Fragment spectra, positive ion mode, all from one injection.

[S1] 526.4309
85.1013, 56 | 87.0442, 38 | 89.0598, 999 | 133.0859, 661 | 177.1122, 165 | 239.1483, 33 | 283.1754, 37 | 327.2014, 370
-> C27H60NO8+; most likely C27H56O8 as [M+NH4]+. No structure assigned. Class: Organooxygen compounds. Retention time: 666 s.
Structure candidates for C27H56O8 [M+NH4]+, most likely first: CCCCCCCCCCCCCOCCOCCOCCOCCOCCOCCOCCO: 19% | CCCCCCCCCCCC(C)OCCOCCOCCOCCOCCOCCOCCO (in silico): 10% | something else: 71%

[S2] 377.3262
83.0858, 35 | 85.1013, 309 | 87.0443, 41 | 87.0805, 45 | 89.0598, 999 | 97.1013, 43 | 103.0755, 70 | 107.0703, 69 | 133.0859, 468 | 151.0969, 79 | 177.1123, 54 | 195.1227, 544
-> C21H45O5+; most likely C21H44O5 as [M+H]+. No structure assigned. Class: Organooxygen compounds. Retention time: 668 s.
Structure candidates for C21H44O5 [M+H]+, most likely first: 2-[2-[2-(2-tridecoxyethoxy)ethoxy]ethoxy]ethanol, CCCCCCCCCCCCCOCCOCCOCCOCCO: 43% | 2-[2-[2-[2-(11-methyldodecoxy)ethoxy]ethoxy]ethoxy]ethanol, CC(C)CCCCCCCCCCOCCOCCOCCOCCO: 5% | something else: 52%

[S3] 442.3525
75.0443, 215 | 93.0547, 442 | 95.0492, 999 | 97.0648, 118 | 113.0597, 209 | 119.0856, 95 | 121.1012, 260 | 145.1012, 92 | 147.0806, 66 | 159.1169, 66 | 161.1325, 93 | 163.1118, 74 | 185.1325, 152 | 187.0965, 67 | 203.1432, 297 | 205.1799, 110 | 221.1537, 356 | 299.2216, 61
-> Fragment formulas: 95.0492 C6H7O+, 93.0547 C3H9O3+. Composition C25H48NO5+; not identified further. Retention time: 669 s.

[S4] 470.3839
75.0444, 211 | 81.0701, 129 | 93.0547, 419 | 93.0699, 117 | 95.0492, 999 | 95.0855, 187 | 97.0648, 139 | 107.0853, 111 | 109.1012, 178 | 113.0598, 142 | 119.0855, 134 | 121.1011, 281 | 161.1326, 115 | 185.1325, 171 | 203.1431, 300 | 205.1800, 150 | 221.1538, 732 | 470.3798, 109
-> Composition C27H52NO5+; not identified further. Retention time: 669 s.

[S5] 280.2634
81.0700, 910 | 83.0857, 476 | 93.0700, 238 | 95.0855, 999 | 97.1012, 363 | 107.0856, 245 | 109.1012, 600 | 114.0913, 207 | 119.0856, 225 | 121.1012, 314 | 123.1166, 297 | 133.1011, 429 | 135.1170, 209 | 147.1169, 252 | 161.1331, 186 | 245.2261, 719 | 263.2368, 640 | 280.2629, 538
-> Composition C18H34NO+; not identified further. Retention time: 672 s.

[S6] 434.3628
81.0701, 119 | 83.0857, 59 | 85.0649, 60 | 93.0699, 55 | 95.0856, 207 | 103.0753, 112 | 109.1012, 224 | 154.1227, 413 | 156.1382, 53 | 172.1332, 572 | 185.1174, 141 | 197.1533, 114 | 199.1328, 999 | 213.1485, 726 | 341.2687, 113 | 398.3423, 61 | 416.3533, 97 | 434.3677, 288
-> C27H48NO3+; most likely C27H47NO3 as [M+H]+. No structure assigned. Retention time: 673 s.

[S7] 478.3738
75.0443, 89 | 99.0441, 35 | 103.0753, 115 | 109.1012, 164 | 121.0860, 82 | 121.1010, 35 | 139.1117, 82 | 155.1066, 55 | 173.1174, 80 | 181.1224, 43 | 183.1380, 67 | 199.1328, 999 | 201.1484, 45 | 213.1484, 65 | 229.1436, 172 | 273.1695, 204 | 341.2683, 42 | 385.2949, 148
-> C25H52NO7+; most likely C25H48O7 as [M+NH4]+. No structure assigned. Retention time: 674 s.

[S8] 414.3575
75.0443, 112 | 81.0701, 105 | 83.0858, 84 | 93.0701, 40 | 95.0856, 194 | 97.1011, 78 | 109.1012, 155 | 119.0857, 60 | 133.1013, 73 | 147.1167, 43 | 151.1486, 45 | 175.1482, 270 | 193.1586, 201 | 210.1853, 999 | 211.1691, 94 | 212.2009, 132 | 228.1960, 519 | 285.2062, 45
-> Ion formula probably C24H48NO4+. Retention time: 676 s.

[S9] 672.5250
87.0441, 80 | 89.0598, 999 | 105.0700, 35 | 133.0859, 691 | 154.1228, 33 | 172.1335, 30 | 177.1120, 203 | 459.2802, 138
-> Main product ions: 459.2802 C20H43O11+, 177.1120 C8H17O4+, 133.0859 C6H13O3+, 89.0598 C4H9O2+. C34H74NO11+; most likely C34H70O11 as [M+NH4]+. No structure assigned. Retention time: 678 s.
Structure candidates for C34H70O11 [M+NH4]+, most likely first: CCCCCCCCCCCCCCOCCOCCOCCOCCOCCOCCOCCOCCOCCOCCO: 28% | CCCCCCCCCCCCC(C)OCCOCCOCCOCCOCCOCCOCCOCCOCCOCCO (in silico): 5% | something else: 67%

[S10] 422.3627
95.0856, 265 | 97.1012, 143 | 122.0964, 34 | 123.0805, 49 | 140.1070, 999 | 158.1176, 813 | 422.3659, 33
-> C26H48NO3+; most likely C26H47NO3 as [M+H]+. No structure assigned. Retention time: 683 s.

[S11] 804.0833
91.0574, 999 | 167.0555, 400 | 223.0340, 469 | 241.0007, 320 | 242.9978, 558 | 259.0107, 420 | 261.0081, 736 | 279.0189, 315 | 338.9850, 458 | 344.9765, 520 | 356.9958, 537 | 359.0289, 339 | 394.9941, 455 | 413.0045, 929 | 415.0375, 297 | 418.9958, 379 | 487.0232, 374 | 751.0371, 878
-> Not annotated. Retention time: 685 s.

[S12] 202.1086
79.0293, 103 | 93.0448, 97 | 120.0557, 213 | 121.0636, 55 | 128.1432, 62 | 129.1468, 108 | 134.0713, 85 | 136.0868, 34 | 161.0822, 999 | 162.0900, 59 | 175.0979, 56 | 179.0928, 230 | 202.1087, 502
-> Fragments: 161.0822 C8H9N4+, 120.0557 C6H6N3+, 79.0293 C4H3N2+. Composition C10H12N5+; not identified further. Retention time: 687 s.

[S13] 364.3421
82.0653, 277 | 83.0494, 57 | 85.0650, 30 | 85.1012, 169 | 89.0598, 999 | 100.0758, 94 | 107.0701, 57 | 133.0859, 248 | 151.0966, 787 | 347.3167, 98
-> Composition C20H46NO4+; not identified further. Class: Organooxygen compounds. Retention time: 688 s.

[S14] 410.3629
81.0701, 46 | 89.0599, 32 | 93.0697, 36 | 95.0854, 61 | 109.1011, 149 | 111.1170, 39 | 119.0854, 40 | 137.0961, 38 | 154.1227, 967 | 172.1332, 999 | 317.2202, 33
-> Main product ions: 172.1332 C9H18NO2+, 154.1227 C9H16NO+, 109.1011 C8H13+. C25H48NO3+; most likely C25H47NO3 as [M+H]+. No structure assigned. Retention time: 689 s.
Structure candidates for C25H47NO3 [M+H]+, most likely first: CCCCCCCCCCCCCCCC(=O)NCC1(CC(=O)O)CCCCC1 (in silico): 15% | 2-(hexadecanoylamino)-6-methyl-5-methylideneheptanoic acid, C=C(CCC(NC(=O)CCCCCCCCCCCCCCC)C(=O)O)C(C)C: 5% | something else: 80%

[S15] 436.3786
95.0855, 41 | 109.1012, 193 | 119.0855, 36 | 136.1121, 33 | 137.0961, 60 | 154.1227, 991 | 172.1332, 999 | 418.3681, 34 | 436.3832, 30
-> Fragments: 172.1332 C9H18NO2+, 154.1227 C9H16NO+, 109.1012 C8H13+. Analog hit: FA 18:1 amide of gamma-aminobutyric acid | [M+H]+ | delta +68.0626 | +C5H8. Likely C27H49NO3, observed as [M+H]+. The scaffold is a hypothesis. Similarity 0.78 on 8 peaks. Retention time: 690 s.

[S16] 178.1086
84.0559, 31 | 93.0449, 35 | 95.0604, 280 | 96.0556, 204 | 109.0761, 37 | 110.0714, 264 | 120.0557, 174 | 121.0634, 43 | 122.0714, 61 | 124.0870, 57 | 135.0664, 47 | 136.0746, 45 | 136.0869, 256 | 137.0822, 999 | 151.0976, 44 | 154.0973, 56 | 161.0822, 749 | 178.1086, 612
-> Main product ions: 161.0822 C8H9N4+, 137.0822 C6H9N4+, 136.0869 C7H10N3+, 110.0714 C5H8N3+, 96.0556 C4H6N3+, 95.0604 C5H7N2+. Composition C8H12N5+; not identified further. Retention time: 691 s.

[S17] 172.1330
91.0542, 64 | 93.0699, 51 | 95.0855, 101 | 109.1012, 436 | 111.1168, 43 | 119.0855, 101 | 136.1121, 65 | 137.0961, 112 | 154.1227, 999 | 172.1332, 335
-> Level 2: gabapentin | C9H17NO2 | [M+H]+ | C(=O)(O)CC1(CN)CCCCC1. Belongs to Carboxylic acids and derivatives. Co-elutes with S14, which gives this ion as a fragment: possibly formed in the source. Retention time: 691 s.

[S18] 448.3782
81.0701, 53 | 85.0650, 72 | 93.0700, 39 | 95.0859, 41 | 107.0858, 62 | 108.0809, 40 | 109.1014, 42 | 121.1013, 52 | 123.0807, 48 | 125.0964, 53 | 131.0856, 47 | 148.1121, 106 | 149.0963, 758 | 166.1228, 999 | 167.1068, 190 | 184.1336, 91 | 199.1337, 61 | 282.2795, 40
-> Main product ions: 166.1228 C10H16NO+, 149.0963 C10H13O+. Composition C28H50NO3+; not identified further. Retention time: 693 s.

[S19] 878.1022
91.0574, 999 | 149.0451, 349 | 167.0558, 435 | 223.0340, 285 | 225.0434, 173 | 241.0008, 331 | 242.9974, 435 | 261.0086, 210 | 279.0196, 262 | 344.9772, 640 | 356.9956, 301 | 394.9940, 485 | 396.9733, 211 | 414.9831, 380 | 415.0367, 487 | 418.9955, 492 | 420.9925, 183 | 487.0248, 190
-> No annotation. Retention time: 693 s.

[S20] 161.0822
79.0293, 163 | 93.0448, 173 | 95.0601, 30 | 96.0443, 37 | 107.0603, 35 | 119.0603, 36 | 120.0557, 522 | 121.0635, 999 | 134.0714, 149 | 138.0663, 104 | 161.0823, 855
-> Composition C8H9N4+; not identified further. Retention time: 694 s.

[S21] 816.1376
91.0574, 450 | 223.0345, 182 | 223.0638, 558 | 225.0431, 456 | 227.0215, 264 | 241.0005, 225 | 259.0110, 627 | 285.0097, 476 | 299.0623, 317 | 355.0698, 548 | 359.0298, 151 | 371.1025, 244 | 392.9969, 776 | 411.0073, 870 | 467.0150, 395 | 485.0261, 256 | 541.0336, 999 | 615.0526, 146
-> Unassigned. Retention time: 696 s.

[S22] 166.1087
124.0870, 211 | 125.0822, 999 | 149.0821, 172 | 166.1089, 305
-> Composition C7H12N5+; not identified further. Retention time: 706 s.

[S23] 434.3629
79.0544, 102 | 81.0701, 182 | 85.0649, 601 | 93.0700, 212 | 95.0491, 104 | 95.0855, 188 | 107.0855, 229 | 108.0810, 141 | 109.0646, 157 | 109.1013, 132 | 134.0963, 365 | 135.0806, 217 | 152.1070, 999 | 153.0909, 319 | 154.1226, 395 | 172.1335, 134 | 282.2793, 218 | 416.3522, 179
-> Fragment formulas: 154.1226 C9H16NO+, 153.0909 C9H13O2+, 152.1070 C9H14NO+, 134.0963 C9H12N+, 107.0855 C8H11+, 85.0649 C5H9O+. C27H48NO3+; most likely C27H47NO3 as [M+H]+. No structure assigned. Retention time: 707 s.

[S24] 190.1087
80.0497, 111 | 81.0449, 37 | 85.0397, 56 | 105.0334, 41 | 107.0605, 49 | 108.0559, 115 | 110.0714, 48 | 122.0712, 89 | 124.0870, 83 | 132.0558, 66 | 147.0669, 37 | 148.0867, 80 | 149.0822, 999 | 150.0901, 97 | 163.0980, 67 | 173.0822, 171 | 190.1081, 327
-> Composition C9H12N5+; not identified further. Retention time: 708 s.

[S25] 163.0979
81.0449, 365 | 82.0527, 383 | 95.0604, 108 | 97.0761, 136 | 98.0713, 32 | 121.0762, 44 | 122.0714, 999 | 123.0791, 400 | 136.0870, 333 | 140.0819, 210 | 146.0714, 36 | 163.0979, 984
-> Composition C8H11N4+; not identified further. Retention time: 709 s.

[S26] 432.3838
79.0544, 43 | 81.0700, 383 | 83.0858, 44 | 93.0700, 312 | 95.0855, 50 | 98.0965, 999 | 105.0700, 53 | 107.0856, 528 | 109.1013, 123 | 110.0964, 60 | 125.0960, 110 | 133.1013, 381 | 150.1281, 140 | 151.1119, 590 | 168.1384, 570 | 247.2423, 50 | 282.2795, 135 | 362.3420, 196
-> C28H50NO2+; most likely C28H49NO2 as [M+H]+. No structure assigned. Retention time: 710 s.

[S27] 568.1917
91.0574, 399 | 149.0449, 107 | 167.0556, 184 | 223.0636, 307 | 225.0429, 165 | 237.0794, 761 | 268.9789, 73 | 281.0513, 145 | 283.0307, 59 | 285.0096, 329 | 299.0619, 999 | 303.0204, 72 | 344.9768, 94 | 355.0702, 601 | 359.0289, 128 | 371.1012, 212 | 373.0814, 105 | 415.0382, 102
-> Unknown. Retention time: 714 s.

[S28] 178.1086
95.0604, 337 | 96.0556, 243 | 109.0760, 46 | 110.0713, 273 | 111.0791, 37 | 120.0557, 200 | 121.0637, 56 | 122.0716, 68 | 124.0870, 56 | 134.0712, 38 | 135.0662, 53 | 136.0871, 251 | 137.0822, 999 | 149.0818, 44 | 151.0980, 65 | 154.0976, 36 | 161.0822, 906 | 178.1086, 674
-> Composition C8H12N5+; not identified further. Retention time: 716 s.

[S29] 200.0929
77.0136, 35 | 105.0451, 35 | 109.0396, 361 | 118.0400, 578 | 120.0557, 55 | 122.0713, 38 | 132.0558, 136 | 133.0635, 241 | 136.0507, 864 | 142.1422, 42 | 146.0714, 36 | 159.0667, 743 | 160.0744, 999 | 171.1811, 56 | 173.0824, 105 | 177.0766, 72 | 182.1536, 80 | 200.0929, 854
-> Composition C10H10N5+; not identified further. Retention time: 716 s.

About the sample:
Source given for the study: environmental samples
Acquired on: Q Exactive
Study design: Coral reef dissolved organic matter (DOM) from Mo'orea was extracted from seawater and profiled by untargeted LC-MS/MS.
Method: Q Exactive LC-MS/MS, PPL extract
Setting: coral reef, Mo'orea
Material: seawater DOM (PPL extract)
Dataset: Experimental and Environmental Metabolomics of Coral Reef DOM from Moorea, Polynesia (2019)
